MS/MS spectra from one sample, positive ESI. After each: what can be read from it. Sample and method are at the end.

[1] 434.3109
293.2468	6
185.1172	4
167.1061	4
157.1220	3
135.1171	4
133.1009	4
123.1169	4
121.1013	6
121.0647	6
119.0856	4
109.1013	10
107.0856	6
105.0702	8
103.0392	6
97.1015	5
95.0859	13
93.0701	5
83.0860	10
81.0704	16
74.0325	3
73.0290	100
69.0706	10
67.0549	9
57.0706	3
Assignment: Composition C22H44NO7+; not identified further. This ion alone may not settle the call. RT 7.2 min.
Fragment ions: 185.1172: C10H17O3+ | 133.1009: C10H13+ | 123.1169: C9H15+ | 121.0647: C8H9O+ | 119.0856: C9H11+ | 109.1013: C8H13+ | 107.0856: C8H11+ | 105.0702: C8H9+ | 103.0392: C4H7O3+ | 97.1015: C7H13+ | 95.0859: C7H11+ | 93.0701: C7H9+ | 83.0860: C6H11+ | 81.0704: C6H9+ | 73.0290: C3H5O2+ | 69.0706: C5H9+ | 67.0549: C5H7+

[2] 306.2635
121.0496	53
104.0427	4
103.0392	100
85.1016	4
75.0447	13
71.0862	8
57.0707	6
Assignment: Ion C16H36NO4+, likely [M+NH4]+ of C16H32O4; structure open. RT 7.1 min.
Fragment ions: 121.0496: C4H9O4+ | 103.0392: C4H7O3+ | 85.1016: C6H13+ | 75.0447: C3H7O2+ | 71.0862: C5H11+ | 57.0707: C4H9+

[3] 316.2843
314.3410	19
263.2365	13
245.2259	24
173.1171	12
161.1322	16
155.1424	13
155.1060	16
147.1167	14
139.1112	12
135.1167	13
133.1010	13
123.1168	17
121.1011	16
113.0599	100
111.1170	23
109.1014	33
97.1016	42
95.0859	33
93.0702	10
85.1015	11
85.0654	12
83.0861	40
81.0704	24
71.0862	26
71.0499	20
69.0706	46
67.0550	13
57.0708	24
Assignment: Ion C18H38NO3+, likely [M+NH4]+ of C18H34O3; structure open. RT 7.2 min.
Fragment ions: 263.2365: C18H31O+ (loss of 2 H2O + NH3) | 245.2259: C18H29+ (loss of H9NO3) | 173.1171: C9H17O3+ | 161.1322: C12H17+ | 155.1424: C10H19O+ | 155.1060: C9H15O2+ | 147.1167: C11H15+ | 139.1112: C9H15O+ | 133.1010: C10H13+ | 123.1168: C9H15+ | 113.0599: C6H9O2+ | 111.1170: C8H15+ | 109.1014: C8H13+ | 97.1016: C7H13+ | 95.0859: C7H11+ | 93.0702: C7H9+ | 85.1015: C6H13+ | 85.0654: C5H9O+ | 83.0861: C6H11+ | 81.0704: C6H9+ | 71.0862: C5H11+ | 71.0499: C4H7O+ | 69.0706: C5H9+ | 67.0550: C5H7+ | 57.0708: C4H9+

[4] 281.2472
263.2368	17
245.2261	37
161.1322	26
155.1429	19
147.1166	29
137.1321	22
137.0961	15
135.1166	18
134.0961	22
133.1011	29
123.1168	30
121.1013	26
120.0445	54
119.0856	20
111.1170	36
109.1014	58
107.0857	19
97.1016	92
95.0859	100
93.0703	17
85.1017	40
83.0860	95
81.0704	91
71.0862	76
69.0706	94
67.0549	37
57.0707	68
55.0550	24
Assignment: Composition C18H33O2+; not identified further. Class: Fatty Acyls. RT 7.1 min.
Fragment ions: 263.2368: C18H31O+ (loss of H2O) | 245.2261: C18H29+ (loss of 2 H2O) | 155.1429: C10H19O+ | 147.1166: C11H15+ | 137.1321: C10H17+ | 137.0961: C9H13O+ | 133.1011: C10H13+ | 123.1168: C9H15+ | 119.0856: C9H11+ | 111.1170: C8H15+ | 109.1014: C8H13+ | 107.0857: C8H11+ | 97.1016: C7H13+ | 95.0859: C7H11+ | 93.0703: C7H9+ | 85.1017: C6H13+ | 83.0860: C6H11+ | 81.0704: C6H9+ | 71.0862: C5H11+ | 69.0706: C5H9+ | 67.0549: C5H7+ | 57.0707: C4H9+ | 55.0550: C4H7+

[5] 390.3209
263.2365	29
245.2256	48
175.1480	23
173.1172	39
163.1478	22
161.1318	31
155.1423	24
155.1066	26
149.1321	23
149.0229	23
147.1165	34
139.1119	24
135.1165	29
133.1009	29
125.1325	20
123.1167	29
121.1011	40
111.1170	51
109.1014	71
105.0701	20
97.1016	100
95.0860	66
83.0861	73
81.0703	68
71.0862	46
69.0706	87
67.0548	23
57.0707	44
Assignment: Ion C21H44NO5+, likely [M+NH4]+ of C21H40O5; structure open. RT 7.3 min.
Fragment ions: 263.2365: C18H31O+ | 175.1480: C13H19+ | 173.1172: C9H17O3+ | 163.1478: C12H19+ | 161.1318: C12H17+ | 155.1423: C10H19O+ | 155.1066: C9H15O2+ | 149.1321: C11H17+ | 147.1165: C11H15+ | 139.1119: C9H15O+ | 133.1009: C10H13+ | 125.1325: C9H17+ | 123.1167: C9H15+ | 111.1170: C8H15+ | 109.1014: C8H13+ | 105.0701: C8H9+ | 97.1016: C7H13+ | 95.0860: C7H11+ | 83.0861: C6H11+ | 81.0703: C6H9+ | 71.0862: C5H11+ | 69.0706: C5H9+ | 67.0548: C5H7+ | 57.0707: C4H9+

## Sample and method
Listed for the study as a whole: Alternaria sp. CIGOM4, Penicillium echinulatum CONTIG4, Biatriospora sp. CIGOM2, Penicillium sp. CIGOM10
Acquired on: Q Exactive Plus
Material: fungal solid rice culture extract
Extract: methanol-chloroform 1:1, defatted with hexane
Study: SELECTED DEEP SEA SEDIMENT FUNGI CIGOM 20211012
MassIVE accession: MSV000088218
